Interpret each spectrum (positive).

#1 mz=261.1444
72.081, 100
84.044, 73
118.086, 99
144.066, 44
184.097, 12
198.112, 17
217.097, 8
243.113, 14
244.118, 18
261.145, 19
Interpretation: Ion C11H21N2O5+, likely [M+H]+ of C11H20N2O5; structure open. Likely class: Carboxylic acids and derivatives. Retention time: 4.4 min.
Possible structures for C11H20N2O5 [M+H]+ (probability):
- COC(=O)C(N)CCC(=O)NC(C(=O)O)C(C)C (in silico): 12%
- other: 88%
Peaks:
- 72.081: C4H10N+ loss of C7H11NO5
- 84.044: C4H6NO+ loss of C7H15NO4
- 118.086: C5H12NO2+ loss of C6H9NO3
- 144.066: C6H10NO3+ loss of C5H11NO2
- 184.097: C9H14NO3+ loss of C2H7NO2
- 198.112: C10H16NO3+ loss of CH5NO2
- 244.118: C11H18NO5+ loss of NH3
- 261.145: precursor

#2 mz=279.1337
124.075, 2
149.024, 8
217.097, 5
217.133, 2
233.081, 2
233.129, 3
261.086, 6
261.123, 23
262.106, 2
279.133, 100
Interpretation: Best ion formula, uncertain: C14H19N2O4+. Retention time: 4.5 min.
Peaks:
- 124.075: C7H10NO+ loss of C7H9NO3
- 149.024: C8H5O3+ loss of C6H14N2O
- 217.097: C12H13N2O2+ loss of C2H6O2
- 217.133: C13H17N2O+ loss of CH2O3
- 233.081: C13H13O4+ loss of CH6N2
- 233.129: C13H17N2O2+ loss of CH2O2
- 261.123: C14H17N2O3+ loss of H2O
- 262.106: C14H16NO4+ loss of NH3
- 279.133: precursor

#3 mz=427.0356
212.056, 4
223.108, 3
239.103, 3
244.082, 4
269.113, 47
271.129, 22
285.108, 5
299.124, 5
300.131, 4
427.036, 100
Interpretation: No confident match or formula. Retention time: 4.1 min.

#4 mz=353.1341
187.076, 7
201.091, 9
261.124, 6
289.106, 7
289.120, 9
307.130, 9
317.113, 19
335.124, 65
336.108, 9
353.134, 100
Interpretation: Ion formula C16H21N2O7+; adduct and structure open. Retention time: 4.4 min.
Peaks:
- 187.076: C12H11O2+ loss of C4H10N2O5
- 201.091: C13H13O2+ loss of C3H8N2O5
- 261.124: C14H17N2O3+ loss of C2H4O4
- 317.113: C16H17N2O5+ loss of 2 H2O
- 335.124: C16H19N2O6+ loss of H2O
- 336.108: C16H18NO7+ loss of NH3
- 353.134: precursor

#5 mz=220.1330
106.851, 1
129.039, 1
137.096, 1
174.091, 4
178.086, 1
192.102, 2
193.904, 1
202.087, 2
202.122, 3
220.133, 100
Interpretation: Ion formula C13H18NO2+; adduct and structure open. Retention time: 4.1 min.
Peaks:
- 137.096: C9H13O+ loss of C4H5NO
- 174.091: C11H12NO+ loss of C2H6O
- 178.086: C10H12NO2+ loss of C3H6
- 192.102: C11H14NO2+ loss of C2H4
- 202.122: C13H16NO+ loss of H2O
- 220.133: precursor

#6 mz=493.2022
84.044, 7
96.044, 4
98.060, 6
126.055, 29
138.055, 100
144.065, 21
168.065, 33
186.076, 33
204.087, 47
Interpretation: Ion formula C20H33N2O12+; adduct and structure open. Retention time: 4.5 min.
Peaks:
- 84.044: C4H6NO+
- 96.044: C5H6NO+
- 98.060: C5H8NO+
- 126.055: C6H8NO2+
- 138.055: C7H8NO2+
- 144.065: C6H10NO3+
- 168.065: C8H10NO3+
- 186.076: C8H12NO4+
- 204.087: C8H14NO5+

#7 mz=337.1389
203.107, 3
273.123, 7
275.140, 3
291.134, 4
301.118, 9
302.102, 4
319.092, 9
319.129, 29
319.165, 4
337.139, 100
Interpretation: Best ion formula, uncertain: C16H21N2O6+. Retention time: 4.4 min.
Peaks:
- 203.107: C13H15O2+ loss of C3H6N2O4
- 273.123: C15H17N2O3+ loss of CH2O2 + H2O
- 275.140: C15H19N2O3+ loss of CH2O3
- 291.134: C15H19N2O4+ loss of CH2O2
- 301.118: C16H17N2O4+ loss of 2 H2O
- 302.102: C16H16NO5+ loss of H2O + NH3
- 319.129: C16H19N2O5+ loss of H2O
- 337.139: precursor

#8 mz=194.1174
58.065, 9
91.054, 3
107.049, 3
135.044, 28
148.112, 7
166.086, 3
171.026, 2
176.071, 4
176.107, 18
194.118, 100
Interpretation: Ion formula C11H16NO2+; adduct and structure open. Retention time: 4.1 min.
Peaks:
- 58.065: C3H8N+ loss of C8H8O2
- 91.054: C7H7+ loss of C4H9NO2
- 107.049: C7H7O+ loss of C4H9NO
- 135.044: C8H7O2+ loss of C3H9N
- 148.112: C10H14N+ loss of CH2O2
- 166.086: C9H12NO2+ loss of C2H4
- 176.107: C11H14NO+ loss of H2O
- 194.118: precursor

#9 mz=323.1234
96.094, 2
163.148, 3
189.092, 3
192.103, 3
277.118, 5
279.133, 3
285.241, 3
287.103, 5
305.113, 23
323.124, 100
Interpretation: Ion formula C15H19N2O6+; adduct and structure open. Retention time: 4.1 min.
Possible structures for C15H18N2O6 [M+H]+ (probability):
- O=C(O)C1=NC(C(=O)O)CC(C=CN2CCCCC2C(=O)O)=C1 (in silico): 19%
- Dietziamide B, CC=C1NC(=O)C(C(C2=C(O)C(=CC)NC2=O)C(O)CO)=C1O: 4%
- other: 77%
Peaks:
- 163.148: C12H19+ loss of C3N2O6
- 189.092: C12H13O2+ loss of C3H6N2O4
- 192.103: C11H14NO2+ loss of C4H5NO4
- 277.118: C14H17N2O4+ loss of CH2O2
- 279.133: C14H19N2O4+ loss of CO2
- 287.103: C15H15N2O4+ loss of 2 H2O
- 305.113: C15H17N2O5+ loss of H2O
- 323.124: precursor

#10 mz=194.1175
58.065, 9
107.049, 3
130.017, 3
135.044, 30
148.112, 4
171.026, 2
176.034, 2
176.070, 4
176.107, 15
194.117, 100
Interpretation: Ion formula C11H16NO2+; adduct and structure open. Retention time: 4.2 min.
Peaks:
- 58.065: C3H8N+ loss of C8H8O2
- 107.049: C7H7O+ loss of C4H9NO
- 135.044: C8H7O2+ loss of C3H9N
- 148.112: C10H14N+ loss of CH2O2
- 176.107: C11H14NO+ loss of H2O
- 194.117: precursor

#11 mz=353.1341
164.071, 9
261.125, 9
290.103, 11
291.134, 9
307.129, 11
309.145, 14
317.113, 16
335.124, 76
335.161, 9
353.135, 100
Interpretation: Ion C16H21N2O7+, likely [M+H]+ of C16H20N2O7; structure open. Retention time: 4.3 min.
Peaks:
- 164.071: C9H10NO2+ loss of C7H11NO5
- 290.103: C15H16NO5+ loss of CH5NO2
- 291.134: C15H19N2O4+ loss of CH2O3
- 307.129: C15H19N2O5+ loss of CH2O2
- 309.145: C15H21N2O5+ loss of CO2
- 317.113: C16H17N2O5+ loss of 2 H2O
- 335.124: C16H19N2O6+ loss of H2O
- 353.135: precursor

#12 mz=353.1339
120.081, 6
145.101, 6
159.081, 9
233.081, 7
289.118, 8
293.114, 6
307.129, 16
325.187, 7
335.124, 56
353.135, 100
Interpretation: Ion C16H21N2O7+, likely [M+H]+ of C16H20N2O7; structure open. Retention time: 4.5 min.
Peaks:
- 120.081: C8H10N+
- 145.101: C11H13+
- 159.081: C11H11O+ loss of C5H10N2O6
- 233.081: C13H13O4+ loss of C3H8N2O3
- 289.118: C15H17N2O4+ loss of CH2O2 + H2O
- 307.129: C15H19N2O5+ loss of CH2O2
- 335.124: C16H19N2O6+ loss of H2O
- 353.135: precursor

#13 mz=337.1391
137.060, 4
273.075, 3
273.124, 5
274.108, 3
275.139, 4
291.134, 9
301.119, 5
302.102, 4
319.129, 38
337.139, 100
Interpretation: Ion formula C16H21N2O6+; adduct and structure open. Retention time: 4.3 min.
Possible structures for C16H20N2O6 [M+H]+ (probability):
- Pyriferine C, COc1ccc(C)c(C(=O)C2(C)N=C(O)CCC(N)C(=O)O2)c1O: 17%
- other: 83%
Peaks:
- 137.060: C8H9O2+
- 273.075: C15H13O5+ loss of CH8N2O
- 273.124: C15H17N2O3+ loss of CH2O2 + H2O
- 274.108: C15H16NO4+ loss of CH5NO2
- 275.139: C15H19N2O3+ loss of CH2O3
- 291.134: C15H19N2O4+ loss of CH2O2
- 301.119: C16H17N2O4+ loss of 2 H2O
- 302.102: C16H16NO5+ loss of H2O + NH3
- 319.129: C16H19N2O5+ loss of H2O
- 337.139: precursor

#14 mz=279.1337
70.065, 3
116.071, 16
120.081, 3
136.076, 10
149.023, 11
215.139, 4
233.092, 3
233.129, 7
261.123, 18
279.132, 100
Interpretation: Ion C14H19N2O4+, likely [M+H]+ of C14H18N2O4; structure open. Retention time: 4.1 min.
Possible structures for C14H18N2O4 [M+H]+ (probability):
- prolyltyrosine, O=C(O)C(Cc1ccc(O)cc1)NC(=O)C1CCCN1: 15%
- NC(C(=O)N1CCCC1C(=O)O)C(O)c1ccccc1 (in silico): 8%
- tyrosyl-proline, NC(Cc1ccc(O)cc1)C(=O)N1CCCC1C(=O)O: 6%
- other: 71%
Peaks:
- 70.065: C4H8N+
- 116.071: C5H10NO2+ loss of C9H9NO2
- 120.081: C8H10N+ loss of C6H9NO4
- 136.076: C8H10NO+ loss of C6H9NO3
- 149.023: C8H5O3+ loss of C6H14N2O
- 233.092: C12H13N2O3+ loss of C2H6O
- 233.129: C13H17N2O2+ loss of CH2O2
- 261.123: C14H17N2O3+ loss of H2O
- 279.132: precursor

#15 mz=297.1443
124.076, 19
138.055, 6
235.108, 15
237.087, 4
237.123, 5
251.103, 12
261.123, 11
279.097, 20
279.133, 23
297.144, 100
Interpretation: Ion formula C14H21N2O5+; adduct and structure open. Retention time: 4.6 min.
Peaks:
- 124.076: C7H10NO+ loss of C7H11NO4
- 138.055: C7H8NO2+ loss of C7H13NO3
- 235.108: C12H15N2O3+ loss of C2H6O2
- 237.087: C11H13N2O4+ loss of C3H8O
- 237.123: C12H17N2O3+ loss of C2H4O2
- 251.103: C12H15N2O4+ loss of C2H6O
- 261.123: C14H17N2O3+ loss of 2 H2O
- 279.133: C14H19N2O4+ loss of H2O
- 297.144: precursor

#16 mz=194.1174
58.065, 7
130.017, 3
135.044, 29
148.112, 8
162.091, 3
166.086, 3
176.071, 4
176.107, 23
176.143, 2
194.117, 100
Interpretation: Ion C11H16NO2+, likely [M+H]+ of C11H15NO2; structure open. Retention time: 4.4 min.
Peaks:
- 58.065: C3H8N+ loss of C8H8O2
- 135.044: C8H7O2+ loss of C3H9N
- 148.112: C10H14N+ loss of CH2O2
- 162.091: C10H12NO+ loss of CH4O
- 166.086: C9H12NO2+ loss of C2H4
- 176.107: C11H14NO+ loss of H2O
- 194.117: precursor

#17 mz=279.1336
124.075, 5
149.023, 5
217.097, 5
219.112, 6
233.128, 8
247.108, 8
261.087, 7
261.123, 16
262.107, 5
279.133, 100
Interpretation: Ion formula C14H19N2O4+; adduct and structure open. May be an in-source fragment. Retention time: 4.6 min.
Peaks:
- 124.075: C7H10NO+ loss of C7H9NO3
- 149.023: C8H5O3+ loss of C6H14N2O
- 217.097: C12H13N2O2+ loss of C2H6O2
- 219.112: C12H15N2O2+ loss of C2H4O2
- 233.128: C13H17N2O2+ loss of CH2O2
- 247.108: C13H15N2O3+ loss of CH4O
- 261.123: C14H17N2O3+ loss of H2O
- 262.107: C14H16NO4+ loss of NH3
- 279.133: precursor

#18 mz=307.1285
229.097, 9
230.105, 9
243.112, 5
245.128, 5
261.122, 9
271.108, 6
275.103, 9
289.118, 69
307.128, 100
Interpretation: Ion formula C15H19N2O5+; adduct and structure open. May be an in-source fragment of scan 12. Retention time: 4.5 min.
Peaks:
- 229.097: C13H13N2O2+ loss of C2H6O3
- 230.105: C13H14N2O2+•
- 243.112: C14H15N2O2+ loss of CH2O2 + H2O
- 245.128: C14H17N2O2+ loss of CH2O3
- 261.122: C14H17N2O3+ loss of CH2O2
- 271.108: C15H15N2O3+ loss of 2 H2O
- 275.103: C14H15N2O4+ loss of CH4O
- 289.118: C15H17N2O4+ loss of H2O
- 307.128: precursor

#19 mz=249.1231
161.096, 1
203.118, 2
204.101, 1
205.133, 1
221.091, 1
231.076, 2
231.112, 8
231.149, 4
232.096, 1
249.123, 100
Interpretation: Ion formula C13H17N2O3+; adduct and structure open. Retention time: 4.1 min.
Peaks:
- 161.096: C11H13O+ loss of C2H4N2O2
- 203.118: C12H15N2O+ loss of CH2O2
- 205.133: C12H17N2O+ loss of CO2
- 231.112: C13H15N2O2+ loss of H2O
- 232.096: C13H14NO3+ loss of NH3
- 249.123: precursor

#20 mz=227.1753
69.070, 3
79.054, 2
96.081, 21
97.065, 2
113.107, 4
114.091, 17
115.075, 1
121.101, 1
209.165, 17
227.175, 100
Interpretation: Ion formula C12H23N2O2+; adduct and structure open. Retention time: 4.3 min.
Peaks:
- 69.070: C5H9+ loss of C7H14N2O2
- 79.054: C6H7+ loss of C6H16N2O2
- 96.081: C6H10N+ loss of C6H13NO2
- 97.065: C6H9O+ loss of C6H14N2O
- 113.107: C6H13N2+ loss of C6H10O2
- 114.091: C6H12NO+ loss of C6H11NO
- 115.075: C6H11O2+ loss of C6H12N2
- 121.101: C9H13+ loss of C3H10N2O2
- 209.165: C12H21N2O+ loss of H2O
- 227.175: precursor

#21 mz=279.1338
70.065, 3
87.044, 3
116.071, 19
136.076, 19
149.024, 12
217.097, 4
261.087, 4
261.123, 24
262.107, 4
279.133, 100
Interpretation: Ion formula C14H19N2O4+; adduct and structure open. Retention time: 4.3 min.
Peaks:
- 70.065: C4H8N+
- 87.044: C4H7O2+ loss of C10H12N2O2
- 116.071: C5H10NO2+ loss of C9H9NO2
- 136.076: C8H10NO+ loss of C6H9NO3
- 149.024: C8H5O3+ loss of C6H14N2O
- 217.097: C12H13N2O2+ loss of C2H6O2
- 261.123: C14H17N2O3+ loss of H2O
- 262.107: C14H16NO4+ loss of NH3
- 279.133: precursor

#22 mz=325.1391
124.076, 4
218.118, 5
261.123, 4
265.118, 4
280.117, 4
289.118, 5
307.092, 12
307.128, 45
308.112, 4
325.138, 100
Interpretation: Ion formula C15H21N2O6+; adduct and structure open. Retention time: 4.4 min.
Peaks:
- 124.076: C7H10NO+
- 218.118: C13H16NO2+ loss of C2H5NO4
- 261.123: C14H17N2O3+ loss of CH2O2 + H2O
- 265.118: C13H17N2O4+ loss of C2H4O2
- 280.117: C14H18NO5+ loss of CH3NO
- 289.118: C15H17N2O4+ loss of 2 H2O
- 307.128: C15H19N2O5+ loss of H2O
- 308.112: C15H18NO6+ loss of NH3
- 325.138: precursor

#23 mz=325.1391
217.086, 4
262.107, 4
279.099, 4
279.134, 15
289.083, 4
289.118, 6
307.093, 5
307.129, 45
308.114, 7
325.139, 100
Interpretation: Ion formula C15H21N2O6+; adduct and structure open. Retention time: 4.3 min.
Peaks:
- 217.086: C13H13O3+ loss of C2H8N2O3
- 262.107: C14H16NO4+ loss of CH5NO2
- 279.134: C14H19N2O4+ loss of CH2O2
- 289.118: C15H17N2O4+ loss of 2 H2O
- 307.129: C15H19N2O5+ loss of H2O
- 325.139: precursor

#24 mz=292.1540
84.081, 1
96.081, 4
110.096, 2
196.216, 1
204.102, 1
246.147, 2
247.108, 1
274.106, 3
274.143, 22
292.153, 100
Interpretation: Ion C16H22NO4+, likely [M+H]+ of C16H21NO4; structure open. Retention time: 4.1 min.
Possible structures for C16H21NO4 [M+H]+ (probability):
- O=C1CC2CC3C(=O)C4(O)N5CCCC13C4(C2)C(O)CC5: 18%
- O=C1C=C2C(O)(CCCN3CCC4=CCC(O)CC423)CO1: 12%
- other: 70%
Peaks:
- 84.081: C5H10N+
- 96.081: C6H10N+ loss of C10H12O4
- 110.096: C7H12N+ loss of C9H10O4
- 204.102: C12H14NO2+ loss of C4H8O2
- 274.143: C16H20NO3+ loss of H2O
- 292.153: precursor

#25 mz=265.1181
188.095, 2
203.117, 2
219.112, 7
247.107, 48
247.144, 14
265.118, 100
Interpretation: Ion formula C13H17N2O4+; adduct and structure open. Retention time: 4.3 min.
Peaks:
- 203.117: C12H15N2O+ loss of CH2O3
- 219.112: C12H15N2O2+ loss of CH2O2
- 247.107: C13H15N2O3+ loss of H2O
- 265.118: precursor

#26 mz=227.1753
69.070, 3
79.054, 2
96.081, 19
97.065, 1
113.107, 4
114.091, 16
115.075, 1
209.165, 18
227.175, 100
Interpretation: Ion formula C12H23N2O2+; adduct and structure open. Retention time: 4.4 min.
Peaks:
- 69.070: C5H9+ loss of C7H14N2O2
- 79.054: C6H7+ loss of C6H16N2O2
- 96.081: C6H10N+ loss of C6H13NO2
- 97.065: C6H9O+ loss of C6H14N2O
- 113.107: C6H13N2+ loss of C6H10O2
- 114.091: C6H12NO+ loss of C6H11NO
- 115.075: C6H11O2+ loss of C6H12N2
- 209.165: C12H21N2O+ loss of H2O
- 227.175: precursor

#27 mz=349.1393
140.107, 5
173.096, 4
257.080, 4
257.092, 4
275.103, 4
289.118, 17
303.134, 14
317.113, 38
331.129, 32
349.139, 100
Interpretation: Best ion formula, uncertain: C17H21N2O6+. Retention time: 4.6 min.
Possible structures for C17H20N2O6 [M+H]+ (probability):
- O=C(O)CCCC(NC(Cc1c[nH]c2ccccc12)C(=O)O)C(=O)O: 7%
- CC(=O)OC(C)C(NC(Cc1c[nH]c2ccccc12)C(=O)O)C(=O)O: 3%
- other: 90%
Peaks:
- 140.107: C8H14NO+
- 173.096: C12H13O+ loss of C5H8N2O5
- 257.080: C15H13O4+ loss of C2H8N2O2
- 257.092: C14H13N2O3+ loss of C3H8O3
- 275.103: C14H15N2O4+ loss of C3H6O2
- 289.118: C15H17N2O4+ loss of C2H4O2
- 303.134: C16H19N2O4+ loss of CH2O2
- 317.113: C16H17N2O5+ loss of CH4O
- 331.129: C17H19N2O5+ loss of H2O
- 349.139: precursor

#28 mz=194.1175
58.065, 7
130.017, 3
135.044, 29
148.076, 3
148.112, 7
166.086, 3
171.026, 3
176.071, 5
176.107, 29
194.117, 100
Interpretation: Ion C11H16NO2+, likely [M+H]+ of C11H15NO2; structure open. Retention time: 4.3 min.
Peaks:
- 58.065: C3H8N+ loss of C8H8O2
- 135.044: C8H7O2+ loss of C3H9N
- 148.076: C9H10NO+ loss of C2H6O
- 148.112: C10H14N+ loss of CH2O2
- 166.086: C9H12NO2+ loss of C2H4
- 176.107: C11H14NO+ loss of H2O
- 194.117: precursor

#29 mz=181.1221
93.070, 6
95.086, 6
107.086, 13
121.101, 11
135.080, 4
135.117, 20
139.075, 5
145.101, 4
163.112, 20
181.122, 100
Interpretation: Level 2: Dihydroactinidiolide | C11H16O2 | [M+H]+ | CC1(C)CCCC2(C)OC(=O)C=C12. Retention time: 4.4 min.
Peaks:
- 93.070: C7H9+ loss of C4H8O2
- 95.086: C7H11+ loss of C4H6O2
- 107.086: C8H11+ loss of C3H6O2
- 121.101: C9H13+ loss of C2H4O2
- 135.117: C10H15+ loss of CH2O2
- 139.075: C8H11O2+ loss of C3H6
- 145.101: C11H13+ loss of 2 H2O
- 163.112: C11H15O+ loss of H2O
- 181.122: precursor

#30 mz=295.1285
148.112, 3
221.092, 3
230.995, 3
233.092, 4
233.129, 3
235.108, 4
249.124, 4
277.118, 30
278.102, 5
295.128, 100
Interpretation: Ion formula C14H19N2O5+; adduct and structure open. Retention time: 4.2 min.
Possible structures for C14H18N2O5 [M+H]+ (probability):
- Aspartame, COC(=O)C(Cc1ccccc1)NC(=O)C(N)CC(=O)O: 5%
- CC(=O)CCCN=CC=C1C=C(C(=O)O)NC(C(=O)O)C1 (in silico): 4%
- O=C(O)C1=NC(C(=O)O)CC(C=CN2CCCC2CO)=C1 (in silico): 3%
- other: 88%
Peaks:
- 148.112: C10H14N+ loss of C4H5NO5
- 221.092: C11H13N2O3+ loss of C3H6O2
- 233.092: C12H13N2O3+ loss of C2H6O2
- 233.129: C13H17N2O2+ loss of CH2O3
- 235.108: C12H15N2O3+ loss of C2H4O2
- 249.124: C13H17N2O3+ loss of CH2O2
- 277.118: C14H17N2O4+ loss of H2O
- 278.102: C14H16NO5+ loss of NH3
- 295.128: precursor

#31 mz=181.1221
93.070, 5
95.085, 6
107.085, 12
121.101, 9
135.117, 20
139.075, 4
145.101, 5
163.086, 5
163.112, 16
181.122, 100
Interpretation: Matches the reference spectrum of Dihydroactinidiolide. Formula C11H16O2, ion [M+H]+, structure CC1(C)CCCC2(C)OC(=O)C=C12. Retention time: 4.1 min.
Peaks:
- 93.070: C7H9+ loss of C4H8O2
- 95.085: C7H11+ loss of C4H6O2
- 107.085: C8H11+ loss of C3H6O2
- 121.101: C9H13+ loss of C2H4O2
- 135.117: C10H15+ loss of CH2O2
- 139.075: C8H11O2+ loss of C3H6
- 145.101: C11H13+ loss of 2 H2O
- 163.112: C11H15O+ loss of H2O
- 181.122: precursor

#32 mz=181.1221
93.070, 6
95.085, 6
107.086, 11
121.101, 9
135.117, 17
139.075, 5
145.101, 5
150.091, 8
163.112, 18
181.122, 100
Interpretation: Level 3: C11H16O2 | [M+H]+ | Dihydroactinidiolide or isomer | CC1(C)CCCC2(C)OC(=O)C=C12. Retention time: 4.3 min.
Peaks:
- 93.070: C7H9+ loss of C4H8O2
- 95.085: C7H11+ loss of C4H6O2
- 107.086: C8H11+ loss of C3H6O2
- 121.101: C9H13+ loss of C2H4O2
- 135.117: C10H15+ loss of CH2O2
- 139.075: C8H11O2+ loss of C3H6
- 145.101: C11H13+ loss of 2 H2O
- 163.112: C11H15O+ loss of H2O
- 181.122: precursor

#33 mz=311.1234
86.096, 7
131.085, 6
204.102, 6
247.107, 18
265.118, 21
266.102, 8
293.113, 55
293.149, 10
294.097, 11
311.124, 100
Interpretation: Ion C14H19N2O6+, likely [M+H]+ of C14H18N2O6; structure open. Retention time: 4.4 min.
Peaks:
- 86.096: C5H12N+
- 131.085: C10H11+ loss of C4H8N2O6
- 204.102: C12H14NO2+ loss of C2H5NO4
- 247.107: C13H15N2O3+ loss of CH2O2 + H2O
- 265.118: C13H17N2O4+ loss of CH2O2
- 266.102: C13H16NO5+ loss of CH3NO
- 293.113: C14H17N2O5+ loss of H2O
- 294.097: C14H16NO6+ loss of NH3
- 311.124: precursor

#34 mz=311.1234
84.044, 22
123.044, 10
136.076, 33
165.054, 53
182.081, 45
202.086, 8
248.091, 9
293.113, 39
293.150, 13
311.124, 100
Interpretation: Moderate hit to Glutamyltyrosine, NC(CCC(O)=NC(Cc1ccc(O)cc1)C(=O)O)C(=O)O; C14H18N2O6 as [M+H]+. The formula is firmer than the structure. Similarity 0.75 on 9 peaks. Retention time: 4.1 min.
Peaks:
- 84.044: C4H6NO+
- 123.044: C7H7O2+ loss of C7H12N2O4
- 136.076: C8H10NO+ loss of C6H9NO5
- 165.054: C9H9O3+ loss of C5H10N2O3
- 182.081: C9H12NO3+ loss of C5H7NO3
- 202.086: C12H12NO2+ loss of C2H7NO4
- 248.091: C13H14NO4+ loss of CH5NO2
- 311.124: precursor

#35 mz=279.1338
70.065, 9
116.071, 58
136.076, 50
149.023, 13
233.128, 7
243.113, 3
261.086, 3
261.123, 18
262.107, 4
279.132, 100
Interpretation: Ion C14H19N2O4+, likely [M+H]+ of C14H18N2O4; structure open. Retention time: 4.2 min.
Possible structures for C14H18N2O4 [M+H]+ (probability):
- tyrosyl-proline, NC(Cc1ccc(O)cc1)C(=O)N1CCCC1C(=O)O: 30%
- other: 70%
Peaks:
- 70.065: C4H8N+
- 116.071: C5H10NO2+ loss of C9H9NO2
- 136.076: C8H10NO+ loss of C6H9NO3
- 149.023: C8H5O3+ loss of C6H14N2O
- 233.128: C13H17N2O2+ loss of CH2O2
- 243.113: C14H15N2O2+ loss of 2 H2O
- 261.123: C14H17N2O3+ loss of H2O
- 262.107: C14H16NO4+ loss of NH3
- 279.132: precursor

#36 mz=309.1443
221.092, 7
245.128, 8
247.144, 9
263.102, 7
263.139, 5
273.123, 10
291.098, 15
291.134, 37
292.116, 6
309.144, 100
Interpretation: Ion formula C15H21N2O5+; adduct and structure open. Retention time: 4.6 min.
Peaks:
- 221.092: C11H13N2O3+ loss of C4H8O2
- 245.128: C14H17N2O2+ loss of CH2O2 + H2O
- 247.144: C14H19N2O2+ loss of CH2O3
- 263.102: C13H15N2O4+ loss of C2H6O
- 263.139: C14H19N2O3+ loss of CH2O2
- 273.123: C15H17N2O3+ loss of 2 H2O
- 291.134: C15H19N2O4+ loss of H2O
- 309.144: precursor

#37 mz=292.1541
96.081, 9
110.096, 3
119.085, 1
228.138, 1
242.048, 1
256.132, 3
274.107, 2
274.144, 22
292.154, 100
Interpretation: Ion C16H22NO4+, likely [M+H]+ of C16H21NO4; structure open. Retention time: 4.2 min.
Possible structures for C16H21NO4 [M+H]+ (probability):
- O=C1CC2CC3C(=O)C4(O)N5CCCC13C4(C2)C(O)CC5: 18%
- O=C1C=C2C(O)(CCCN3CCC4=CCC(O)CC423)CO1: 12%
- other: 70%
Peaks:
- 96.081: C6H10N+ loss of C10H12O4
- 110.096: C7H12N+ loss of C9H10O4
- 119.085: C9H11+ loss of C7H11NO4
- 228.138: C15H18NO+ loss of CH2O2 + H2O
- 256.132: C16H18NO2+ loss of 2 H2O
- 274.144: C16H20NO3+ loss of H2O
- 292.154: precursor

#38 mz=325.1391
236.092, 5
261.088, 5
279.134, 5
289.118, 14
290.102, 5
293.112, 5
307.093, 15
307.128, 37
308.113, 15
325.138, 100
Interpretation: Ion formula C15H21N2O6+; adduct and structure open. Retention time: 4.2 min.
Peaks:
- 236.092: C12H14NO4+ loss of C3H7NO2
- 261.088: C13H13N2O4+ loss of C2H8O2
- 279.134: C14H19N2O4+ loss of CH2O2
- 289.118: C15H17N2O4+ loss of 2 H2O
- 290.102: C15H16NO5+ loss of H2O + NH3
- 293.112: C14H17N2O5+ loss of CH4O
- 307.128: C15H19N2O5+ loss of H2O
- 308.113: C15H18NO6+ loss of NH3
- 325.138: precursor

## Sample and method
Listed for the study as a whole: Synechococcus, environmental samples
Mass spectrometer: Q Exactive
Preparation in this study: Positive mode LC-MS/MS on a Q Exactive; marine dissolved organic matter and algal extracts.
Method: positive mode MS/MS, Q Exactive
Study: DOM Interlab-LCMS 2021 - lab22
